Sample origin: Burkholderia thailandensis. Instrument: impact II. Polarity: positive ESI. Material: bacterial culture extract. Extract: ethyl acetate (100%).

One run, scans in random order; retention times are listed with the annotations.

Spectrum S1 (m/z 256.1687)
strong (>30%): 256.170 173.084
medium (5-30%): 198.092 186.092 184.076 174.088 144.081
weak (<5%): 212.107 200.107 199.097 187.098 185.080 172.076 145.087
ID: Composition C17H22NO+; not identified further. Likely class: Quinolines and derivatives. Estimated probability 1.00. RT = 9.2 min.
Assigned peaks: 256.170 C17H22NO+ (precursor) | 212.107 C14H14NO+ | 200.107 C13H14NO+ | 198.092 C13H12NO+ | 186.092 C12H12NO+ | 184.076 C12H10NO+ | 173.084 C11H11NO+• | 172.076 C11H10NO+ | 144.081 C10H10N+

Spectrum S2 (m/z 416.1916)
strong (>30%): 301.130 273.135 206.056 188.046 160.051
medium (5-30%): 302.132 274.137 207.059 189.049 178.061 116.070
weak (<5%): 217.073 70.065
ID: C20H26N5O5+; most likely C20H25N5O5 as [M+H]+. No structure assigned. Likely class: Carboxylic acids and derivatives. Estimated probability 0.95. RT = 6.6 min.
Assigned peaks: 301.130 C15H17N4O3+ | 273.135 C14H17N4O2+ | 206.056 C9H8N3O3+ | 188.046 C9H6N3O2+ | 178.061 C8H8N3O2+ | 160.051 C8H6N3O+ | 116.070 C5H10NO2+ | 70.065 C4H8N+

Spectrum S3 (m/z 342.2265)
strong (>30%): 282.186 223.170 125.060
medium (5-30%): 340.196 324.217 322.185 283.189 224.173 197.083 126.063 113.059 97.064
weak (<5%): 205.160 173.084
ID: Composition C18H32NO5+; not identified further. Estimated probability 0.95. RT = 9.9 min.
Assigned peaks: 324.217 C18H30NO4+ | 125.060 C7H9O2+ | 113.059 C6H9O2+ | 97.064 C6H9O+

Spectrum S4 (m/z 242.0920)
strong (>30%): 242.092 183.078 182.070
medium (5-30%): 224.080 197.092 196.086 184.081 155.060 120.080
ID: C13H12N3O2+; most likely C13H11N3O2 as [M+H]+. No structure assigned. Estimated probability 0.98. RT = 5.9 min.
Assigned peaks: 242.092 C13H12N3O2+ (precursor) | 196.086 C12H10N3+ | 183.078 C11H9N3+• | 182.070 C11H8N3+ | 155.060 C10H7N2+

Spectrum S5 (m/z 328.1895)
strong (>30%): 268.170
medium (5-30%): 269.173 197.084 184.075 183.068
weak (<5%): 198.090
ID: Composition C20H26NO3+; not identified further. Likely class: Quinolines and derivatives. Estimated probability 0.99. RT = 10.3 min.
Assigned peaks: 268.170 C18H22NO+ | 198.090 C13H12NO+ | 197.084 C13H11NO+• | 184.075 C12H10NO+ | 183.068 C12H9NO+•

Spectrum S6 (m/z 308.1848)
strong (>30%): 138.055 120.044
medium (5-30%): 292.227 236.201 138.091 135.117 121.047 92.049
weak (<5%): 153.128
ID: C17H26NO4+; most likely C17H25NO4 as [M+H]+. No structure assigned. Likely class: Benzene and substituted derivatives. Estimated probability 0.99. RT = 10.3 min.
Assigned peaks: 153.128 C10H17O+ | 138.091 C8H12NO+ | 138.055 C7H8NO2+ | 135.117 C10H15+ | 120.044 C7H6NO+ | 92.049 C6H6N+
Structure candidates for C17H25NO4 [M+H]+, most likely first: O=C(CCCCCCCCCO)Nc1ccccc1C(=O)O (in silico), p=0.15 | something else, p=0.85

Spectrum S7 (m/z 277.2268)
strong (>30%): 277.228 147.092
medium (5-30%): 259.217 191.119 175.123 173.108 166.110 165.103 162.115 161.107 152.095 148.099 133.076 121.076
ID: Composition C17H29N2O+; not identified further. Estimated probability 0.92. RT = 8.6 min.
Assigned peaks: 277.228 C17H29N2O+ (precursor) | 259.217 C17H27N2+ | 175.123 C11H15N2+ | 166.110 C9H14N2O+• | 165.103 C9H13N2O+ | 162.115 C10H14N2+• | 161.107 C10H13N2+ | 152.095 C8H12N2O+• | 148.099 C9H12N2+• | 147.092 C9H11N2+ | 133.076 C8H9N2+ | 121.076 C7H9N2+

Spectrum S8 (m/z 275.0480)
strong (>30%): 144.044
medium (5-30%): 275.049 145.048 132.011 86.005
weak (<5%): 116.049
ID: C13H11N2O3S+; most likely C13H10N2O3S as [M+H]+. No structure assigned. Estimated probability 0.98. RT = 7.0 min.
Assigned peaks: 275.049 C13H11N2O3S+ (precursor) | 144.044 C9H6NO+ | 132.011 C4H6NO2S+ | 116.049 C8H6N+ | 86.005 C3H4NS+
Structure candidates for C13H10N2O3S [M+H]+, most likely first: Indolokine A4, O=C(C1=NC(C(=O)O)CS1)c1c[nH]c2ccccc12, p=0.49 | something else, p=0.51

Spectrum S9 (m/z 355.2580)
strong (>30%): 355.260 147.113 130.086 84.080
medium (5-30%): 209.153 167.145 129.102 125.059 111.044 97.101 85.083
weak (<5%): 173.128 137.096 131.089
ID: C19H35N2O4+; most likely C19H34N2O4 as [M+H]+. No structure assigned. Likely class: Carboxylic acids and derivatives. Estimated probability 0.86. RT = 7.8 min.
Assigned peaks: 355.260 C19H35N2O4+ (precursor) | 209.153 C13H21O2+ | 173.128 C8H17N2O2+ | 147.113 C6H15N2O2+ | 137.096 C9H13O+ | 130.086 C6H12NO2+ | 129.102 C6H13N2O+ | 125.059 C7H9O2+ | 111.044 C6H7O2+ | 97.101 C7H13+ | 84.080 C5H10N+

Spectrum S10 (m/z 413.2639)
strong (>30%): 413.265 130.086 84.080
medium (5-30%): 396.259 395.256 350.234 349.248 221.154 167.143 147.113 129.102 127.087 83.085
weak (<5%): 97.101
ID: C21H37N2O6+; most likely C21H36N2O6 as [M+H]+. No structure assigned. Likely class: Carboxylic acids and derivatives. Estimated probability 0.98. RT = 7.7 min.
Assigned peaks: 413.265 C21H37N2O6+ (precursor) | 349.248 C20H33N2O3+ | 221.154 C14H21O2+ | 167.143 C11H19O+ | 147.113 C6H15N2O2+ | 130.086 C6H12NO2+ | 129.102 C6H13N2O+ | 127.087 C6H11N2O+ | 97.101 C7H13+ | 84.080 C5H10N+ | 83.085 C6H11+

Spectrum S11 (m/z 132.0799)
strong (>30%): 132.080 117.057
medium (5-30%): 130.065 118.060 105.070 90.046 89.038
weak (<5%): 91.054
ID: Composition C9H10N+; not identified further. Estimated probability 1.00. RT = 6.5 min.
Assigned peaks: 132.080 C9H10N+ (precursor) | 117.057 C8H7N+• | 105.070 C8H9+ | 91.054 C7H7+ | 90.046 C7H6+• | 89.038 C7H5+

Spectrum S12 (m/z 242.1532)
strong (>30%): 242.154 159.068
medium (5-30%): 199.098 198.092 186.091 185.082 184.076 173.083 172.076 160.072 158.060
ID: Composition C16H20NO+; not identified further. Likely class: Quinolines and derivatives. Estimated probability 1.00. RT = 8.3 min.
Assigned peaks: 242.154 C16H20NO+ (precursor) | 198.092 C13H12NO+ | 186.091 C12H12NO+ | 184.076 C12H10NO+ | 173.083 C11H11NO+• | 172.076 C11H10NO+ | 159.068 C10H9NO+• | 158.060 C10H8NO+

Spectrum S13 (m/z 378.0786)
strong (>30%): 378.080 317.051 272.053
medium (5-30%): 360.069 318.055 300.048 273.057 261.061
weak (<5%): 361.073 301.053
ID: Formula C15H17NO9 ([M+Na]+), rings plus double bonds: 8. No structure assigned. RT = 9.8 min.
Assigned peaks: 378.080 C15H17NNaO9+ (precursor) | 360.069 C15H15NNaO8+ | 300.048 C13H11NNaO6+ | 272.053 C12H11NNaO5+ | 261.061 C11H12NNaO5+•

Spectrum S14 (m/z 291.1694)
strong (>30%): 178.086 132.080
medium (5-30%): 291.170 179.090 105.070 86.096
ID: C16H23N2O3+; most likely C16H22N2O3 as [M+H]+. No structure assigned. Likely class: Carboxylic acids and derivatives. Estimated probability 0.99. RT = 6.3 min.
Assigned peaks: 291.170 C16H23N2O3+ (precursor) | 178.086 C10H12NO2+ | 132.080 C9H10N+ | 105.070 C8H9+ | 86.096 C5H12N+
Structure candidates for C16H22N2O3 [M+H]+, most likely first: CCC(C)C(N)C(=O)N1Cc2ccccc2CC1C(=O)O, p=0.09 | CC(C)CC(N)C(=O)N1Cc2ccccc2CC1C(=O)O, p=0.09 | something else, p=0.82

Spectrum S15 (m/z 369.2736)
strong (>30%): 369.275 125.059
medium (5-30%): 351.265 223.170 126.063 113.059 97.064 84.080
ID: C20H37N2O4+; most likely C20H36N2O4 as [M+H]+. No structure assigned. Estimated probability 0.77. RT = 8.3 min.
Assigned peaks: 369.275 C20H37N2O4+ (precursor) | 351.265 C20H35N2O3+ | 223.170 C14H23O2+ | 125.059 C7H9O2+ | 113.059 C6H9O2+ | 97.064 C6H9O+ | 84.080 C5H10N+

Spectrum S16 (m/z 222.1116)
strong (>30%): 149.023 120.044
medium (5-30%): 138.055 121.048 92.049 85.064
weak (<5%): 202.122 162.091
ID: C12H16NO3+; most likely C12H15NO3 as [M+H]+. No structure assigned. Likely class: Benzene and substituted derivatives. Estimated probability 0.99. RT = 7.7 min.
Assigned peaks: 162.091 C10H12NO+ | 149.023 C8H5O3+ | 138.055 C7H8NO2+ | 120.044 C7H6NO+ | 92.049 C6H6N+ | 85.064 C5H9O+

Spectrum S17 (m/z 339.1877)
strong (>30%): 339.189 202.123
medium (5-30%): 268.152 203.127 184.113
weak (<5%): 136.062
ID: C15H28N2NaO5+; most likely C15H28N2O5 as [M+Na]+. No structure assigned. Likely class: Carboxylic acids and derivatives. Another ion of the same compound would help confirm this. Estimated probability 0.93. RT = 7.1 min.
Assigned peaks: 339.189 C15H28N2NaO5+ (precursor) | 268.152 C12H23NNaO4+ | 202.123 C13H16NO+

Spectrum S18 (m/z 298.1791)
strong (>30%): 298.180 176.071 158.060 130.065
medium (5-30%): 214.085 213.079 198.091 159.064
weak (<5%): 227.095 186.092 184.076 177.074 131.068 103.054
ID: Composition C19H24NO2+; not identified further. Estimated probability 0.98. RT = 10.2 min.
Assigned peaks: 298.180 C19H24NO2+ (precursor) | 214.085 C13H12NO2+ | 213.079 C13H11NO2+• | 198.091 C13H12NO+ | 186.092 C12H12NO+ | 184.076 C12H10NO+ | 176.071 C10H10NO2+ | 158.060 C10H8NO+ | 130.065 C9H8N+ | 103.054 C8H7+

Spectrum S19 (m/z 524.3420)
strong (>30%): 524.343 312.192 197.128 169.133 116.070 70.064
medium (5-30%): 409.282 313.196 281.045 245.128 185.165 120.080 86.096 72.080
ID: C26H46N5O6+; most likely C26H45N5O6 as [M+H]+. No structure assigned. Likely class: Polypeptides. Estimated probability 0.96. RT = 5.8 min.
Assigned peaks: 524.343 C26H46N5O6+ (precursor) | 312.192 C15H26N3O4+ | 245.128 C14H17N2O2+ | 197.128 C10H17N2O2+ | 185.165 C10H21N2O+ | 169.133 C9H17N2O+ | 120.080 C8H10N+ | 116.070 C5H10NO2+ | 86.096 C5H12N+ | 72.080 C4H10N+ | 70.064 C4H8N+
Structure candidates for C26H45N5O6 [M+H]+, most likely first: CC(C)CC(NC(=O)C(N)C(C)C)C(=O)N1CCCC1C(=O)NC(C(=O)N1CCCC1C(=O)O)C(C)C, p=0.58 | CCC(C)C(NC(=O)C(N)C(C)C)C(=O)N1CCCC1C(=O)NC(C(=O)N1CCCC1C(=O)O)C(C)C (in silico), p=0.03 | something else, p=0.39

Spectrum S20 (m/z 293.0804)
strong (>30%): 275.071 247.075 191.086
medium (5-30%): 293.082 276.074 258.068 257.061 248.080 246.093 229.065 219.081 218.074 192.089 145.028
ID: C18H13O4+; most likely C18H12O4 as [M+H]+. No structure assigned. Estimated probability 0.99. RT = 9.4 min.
Assigned peaks: 293.082 C18H13O4+ (precursor) | 275.071 C18H11O3+ | 247.075 C17H11O2+ | 229.065 C17H9O+ | 219.081 C16H11O+ | 191.086 C15H11+ | 145.028 C9H5O2+
Structure candidates for C18H12O4 [M+H]+, most likely first: Polyporic acid, O=C1C(O)=C(c2ccccc2)C(=O)C(O)=C1c1ccccc1, p=0.24 | triphenylene-1,2,3,4-tetrol, Oc1c(O)c(O)c2c3ccccc3c3ccccc3c2c1O, p=0.06 | O=C1OC(O)c2cccc3ccc(-c4ccc(O)cc4)c1c23, p=0.04 | something else, p=0.66

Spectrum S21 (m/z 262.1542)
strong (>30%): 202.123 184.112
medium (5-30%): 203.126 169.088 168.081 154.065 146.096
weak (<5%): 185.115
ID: Formula only (level 4): ion C14H20N3O2+; adduct uncertain. RT = 6.8 min.
Assigned peaks: 202.123 C13H16NO+ | 184.112 C13H14N+ | 169.088 C12H11N+• | 168.081 C12H10N+ | 154.065 C11H8N+ | 146.096 C10H12N+

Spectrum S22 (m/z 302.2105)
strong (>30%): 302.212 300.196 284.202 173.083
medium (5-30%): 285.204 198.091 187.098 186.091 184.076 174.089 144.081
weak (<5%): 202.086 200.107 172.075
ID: C19H28NO2+; most likely C19H27NO2 as [M+H]+. No structure assigned. Likely class: Quinolines and derivatives. Estimated probability 1.00. RT = 9.3 min.
Assigned peaks: 302.212 C19H28NO2+ (precursor) | 284.202 C19H26NO+ | 202.086 C12H12NO2+ | 200.107 C13H14NO+ | 186.091 C12H12NO+ | 173.083 C11H11NO+• | 172.075 C11H10NO+ | 144.081 C10H10N+
Structure candidates for C19H27NO2 [M+H]+, most likely first: CCCCCCCCCc1c(C)c(O)c2ccccc2[n+]1[O-], p=0.26 | Cc1c(CCCCCCCCCO)[nH]c2ccccc2c1=O (in silico), p=0.04 | something else, p=0.70

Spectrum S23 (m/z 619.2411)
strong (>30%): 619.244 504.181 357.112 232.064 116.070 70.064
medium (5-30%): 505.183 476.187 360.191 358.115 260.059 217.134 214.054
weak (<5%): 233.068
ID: C29H39N4O9S+; most likely C29H38N4O9S as [M+H]+. No structure assigned. Likely class: Carboxylic acids and derivatives. Estimated probability 0.98. RT = 7.0 min.
Assigned peaks: 619.244 C29H39N4O9S+ (precursor) | 360.191 C19H26N3O4+ | 357.112 C15H21N2O6S+ | 260.059 C10H14NO5S+ | 217.134 C13H17N2O+ | 116.070 C5H10NO2+ | 70.064 C4H8N+

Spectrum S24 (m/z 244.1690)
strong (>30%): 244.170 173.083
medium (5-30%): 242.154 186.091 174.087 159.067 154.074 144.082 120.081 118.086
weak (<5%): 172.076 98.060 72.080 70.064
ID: C16H22NO+; most likely C16H21NO as [M+H]+. No structure assigned. Likely class: Quinolines and derivatives. Estimated probability 0.99. RT = 8.8 min.
Assigned peaks: 244.170 C16H22NO+ (precursor) | 186.091 C12H12NO+ | 173.083 C11H11NO+• | 172.076 C11H10NO+ | 159.067 C10H9NO+• | 120.081 C8H10N+ | 98.060 C5H8NO+ | 72.080 C4H10N+ | 70.064 C4H8N+
Structure candidates for C16H21NO [M+H]+, most likely first: 2-hexyl-1-methylquinolin-4-one, CCCCCCc1cc(=O)c2ccccc2n1C, p=0.24 | 3-hexyl-2-methyl-1H-quinolin-4-one, CCCCCCc1c(C)[nH]c2ccccc2c1=O, p=0.09 | HHQ, CCCCCCCc1cc(=O)c2ccccc2[nH]1, p=0.07 | something else, p=0.60

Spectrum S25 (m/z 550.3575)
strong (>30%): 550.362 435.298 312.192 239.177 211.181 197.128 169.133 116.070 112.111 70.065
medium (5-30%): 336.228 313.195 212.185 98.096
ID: C28H48N5O6+; most likely C28H47N5O6 as [M+H]+. No structure assigned. Likely class: Carboxylic acids and derivatives. Estimated probability 0.96. RT = 6.1 min.
Assigned peaks: 550.362 C28H48N5O6+ (precursor) | 336.228 C18H30N3O3+ | 211.181 C12H23N2O+ | 197.128 C10H17N2O2+ | 169.133 C9H17N2O+ | 116.070 C5H10NO2+ | 112.111 C7H14N+ | 98.096 C6H12N+ | 70.065 C4H8N+

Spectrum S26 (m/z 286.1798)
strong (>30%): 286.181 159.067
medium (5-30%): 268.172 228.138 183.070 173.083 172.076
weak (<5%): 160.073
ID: C18H24NO2+; most likely C18H23NO2 as [M+H]+. No structure assigned. Likely class: Quinolines and derivatives. Estimated probability 0.98. RT = 8.2 min.
Assigned peaks: 286.181 C18H24NO2+ (precursor) | 228.138 C15H18NO+ | 173.083 C11H11NO+• | 172.076 C11H10NO+ | 159.067 C10H9NO+•
Structure candidates for C18H23NO2 [M+H]+, most likely first: CCCCCCC(=O)CCc1cc(=O)c2ccccc2[nH]1 (in silico), p=0.15 | 3-methyl-2-octanoyl-1H-quinolin-4-one, CCCCCCCC(=O)c1[nH]c2ccccc2c(=O)c1C, p=0.06 | CC(=O)CCCCCCCc1cc(=O)c2ccccc2[nH]1, p=0.03 | something else, p=0.76

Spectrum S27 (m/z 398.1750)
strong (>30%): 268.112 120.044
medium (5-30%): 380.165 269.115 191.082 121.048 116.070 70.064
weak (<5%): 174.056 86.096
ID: C18H28N3O5S+; most likely C18H27N3O5S as [M+H]+. No structure assigned. Estimated probability 1.00. RT = 6.4 min.
Assigned peaks: 191.082 C10H11N2O2+ | 174.056 C10H8NO2+ | 120.044 C7H6NO+ | 116.070 C5H10NO2+ | 86.096 C5H12N+ | 70.064 C4H8N+
Structure candidates for C18H27N3O5S [M+H]+, most likely first: CC(C)(CO)C(O)C(=O)NCCC(=O)NCCSC(=O)c1ccccc1N (in silico), p=0.13 | CC(C)(CO)C(O)C(=O)NCCC(=O)NCCSC(=O)c1ccc(N)cc1 (in silico), p=0.03 | something else, p=0.84

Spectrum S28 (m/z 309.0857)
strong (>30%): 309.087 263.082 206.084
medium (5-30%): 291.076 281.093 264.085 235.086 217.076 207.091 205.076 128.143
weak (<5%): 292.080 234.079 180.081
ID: C17H13N2O4+; most likely C17H12N2O4 as [M+H]+. No structure assigned. Likely class: Harmala alkaloids. Estimated probability 0.99. RT = 6.5 min.
Assigned peaks: 309.087 C17H13N2O4+ (precursor) | 291.076 C17H11N2O3+ | 263.082 C16H11N2O2+ | 235.086 C15H11N2O+ | 217.076 C15H9N2+ | 207.091 C14H11N2+ | 206.084 C14H10N2+• | 205.076 C14H9N2+ | 180.081 C13H10N+
Structure candidates for C17H12N2O4 [M+H]+, most likely first: Flazin, O=C(O)c1cc2c([nH]c3ccccc32)c(-c2ccc(CO)o2)n1, p=0.47 | Chaetominedione, O=c1[nH]c(=O)c(-c2ccc(CO)o2)c2[nH]c3ccccc3cc1-2, p=0.10 | O=C(O)c1cccc2[nH]c(C=Cc3ccc4c(c3)OOC4)nc12, p=0.08 | O=C1c2ncccc2-c2[nH]c(=O)c3cc(CO)c(CO)cc3c21, p=0.03 | something else, p=0.32

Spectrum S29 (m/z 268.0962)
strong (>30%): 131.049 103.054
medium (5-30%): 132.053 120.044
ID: Composition C16H14NO3+; not identified further. Likely class: Cinnamic acids and derivatives. Estimated probability 0.99. RT = 9.4 min.
Assigned peaks: 131.049 C9H7O+ | 120.044 C7H6NO+ | 103.054 C8H7+

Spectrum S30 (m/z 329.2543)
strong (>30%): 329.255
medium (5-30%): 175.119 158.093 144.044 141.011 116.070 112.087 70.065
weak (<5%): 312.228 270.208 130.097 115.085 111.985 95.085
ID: C16H33N4O3+; most likely C16H32N4O3 as [M+H]+. No structure assigned. Likely class: Carboxylic acids and derivatives. Estimated probability 0.98. RT = 7.4 min.
Assigned peaks: 329.255 C16H33N4O3+ (precursor) | 312.228 C16H30N3O3+ | 175.119 C6H15N4O2+ | 158.093 C6H12N3O2+ | 144.044 C9H6NO+ | 130.097 C5H12N3O+ | 116.070 C5H10NO2+ | 115.085 C5H11N2O+ | 112.087 C5H10N3+ | 95.085 C7H11+ | 70.065 C4H8N+
Structure candidates for C16H32N4O3 [M+H]+, most likely first: C10:0 N-Acyl Arginine, CCCCCCCCCC(=O)NC(CCCNC(=N)N)C(=O)O (in silico), p=0.13 | something else, p=0.87

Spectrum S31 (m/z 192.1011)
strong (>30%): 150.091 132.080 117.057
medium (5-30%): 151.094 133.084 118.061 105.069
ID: Composition C11H14NO2+; not identified further. Likely class: Pyridines and derivatives. Estimated probability 1.00. RT = 6.8 min.
Assigned peaks: 150.091 C9H12NO+ | 132.080 C9H10N+ | 117.057 C8H7N+• | 105.069 C8H9+
